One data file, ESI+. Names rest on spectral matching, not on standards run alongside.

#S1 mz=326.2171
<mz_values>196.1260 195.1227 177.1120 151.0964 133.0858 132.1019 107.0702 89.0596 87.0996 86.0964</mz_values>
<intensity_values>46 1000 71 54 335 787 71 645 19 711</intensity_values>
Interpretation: Composition C14H32NO7+; not identified further. This ion alone may not settle the call. Retention 0.4 min.
Peaks:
- m/z 195.1227 C8H19O5+
- m/z 177.1120 C8H17O4+
- m/z 151.0964 C6H15O4+
- m/z 132.1019 C6H14NO2+
- m/z 107.0702 C4H11O3+
- m/z 89.0596 C4H9O2+
- m/z 86.0964 C5H12N+

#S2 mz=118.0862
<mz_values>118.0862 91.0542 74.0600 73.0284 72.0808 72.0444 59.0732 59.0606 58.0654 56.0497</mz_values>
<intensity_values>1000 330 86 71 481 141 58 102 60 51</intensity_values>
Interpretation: Composition C5H12NO2+; not identified further. Retention 0.1 min.
Peaks:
- m/z 118.0862 C5H12NO2+ (precursor)
- m/z 74.0600 C3H8NO+ loss of C2H4O
- m/z 73.0284 C3H5O2+ loss of C2H7N
- m/z 72.0808 C4H10N+ loss of CH2O2
- m/z 72.0444 C3H6NO+ loss of C2H6O
- m/z 58.0654 C3H8N+ loss of C2H4O2
- m/z 56.0497 C3H6N+ loss of C2H6O2

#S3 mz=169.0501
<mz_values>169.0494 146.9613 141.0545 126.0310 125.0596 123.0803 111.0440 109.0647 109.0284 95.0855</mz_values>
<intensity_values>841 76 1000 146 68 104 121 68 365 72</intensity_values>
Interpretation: Likely formula C8H8O4 ([M+H]+, ion C8H9O4+). Retention 0.2 min.
Chance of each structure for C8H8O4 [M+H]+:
- 0.30 2,6-Dimethoxyquinone, COC1=CC(=O)C=C(OC)C1=O
- 0.17 2,5-Dimethoxy-1,4-benzoquinone, COC1=CC(=O)C(OC)=CC1=O
- 0.09 4,5-dimethoxycyclohexa-3,5-diene-1,2-dione, COC1=CC(=O)C(=O)C=C1OC
- 0.05 3,5-dimethoxycyclohexa-3,5-diene-1,2-dione, COC1=CC(=O)C(=O)C(OC)=C1
- 0.39 other
Peaks:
- m/z 169.0494 C8H9O4+ (precursor)
- m/z 141.0545 C7H9O3+ loss of CO
- m/z 126.0310 C6H6O3+•
- m/z 125.0596 C7H9O2+ loss of CO2
- m/z 111.0440 C6H7O2+ loss of C2H2O2
- m/z 109.0284 C6H5O2+ loss of C2H4O2

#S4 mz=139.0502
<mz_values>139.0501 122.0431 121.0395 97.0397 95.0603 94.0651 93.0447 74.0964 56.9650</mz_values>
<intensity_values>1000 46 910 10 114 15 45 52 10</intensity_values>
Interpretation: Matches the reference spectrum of Urocanic acid. Formula C6H6N2O2, ion [M+H]+, structure c1(C=CC(=O)O)c[nH]cn1. Compound class: Organoheterocyclic compounds / Azoles. Retention 0.3 min.
Peaks:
- m/z 139.0501 C6H7N2O2+ (precursor)
- m/z 121.0395 C6H5N2O+ loss of H2O
- m/z 97.0397 C4H5N2O+ loss of C2H2O
- m/z 95.0603 C5H7N2+ loss of CO2
- m/z 93.0447 C5H5N2+ loss of CH2O2

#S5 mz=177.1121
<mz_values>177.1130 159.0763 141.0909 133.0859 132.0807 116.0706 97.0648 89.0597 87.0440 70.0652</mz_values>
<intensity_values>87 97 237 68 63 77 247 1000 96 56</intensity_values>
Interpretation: Composition C8H17O4+; not identified further. Retention 0.5 min.
Peaks:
- m/z 177.1130 C8H17O4+ (precursor)
- m/z 141.0909 C8H13O2+ loss of 2 H2O
- m/z 97.0648 C6H9O+ loss of C2H8O3
- m/z 89.0597 C4H9O2+ loss of C4H8O2
- m/z 87.0440 C4H7O2+ loss of C4H10O2

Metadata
Source given for the study: built environment
MS platform: Q Exactive
This injection: method: C18 positive ESI Q Exactive Plus; extract: 50% ethanol; setting: research building; material: linoleum surface swab; surface location: elevatorFloor
Study: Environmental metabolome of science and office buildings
Keywords: built environment
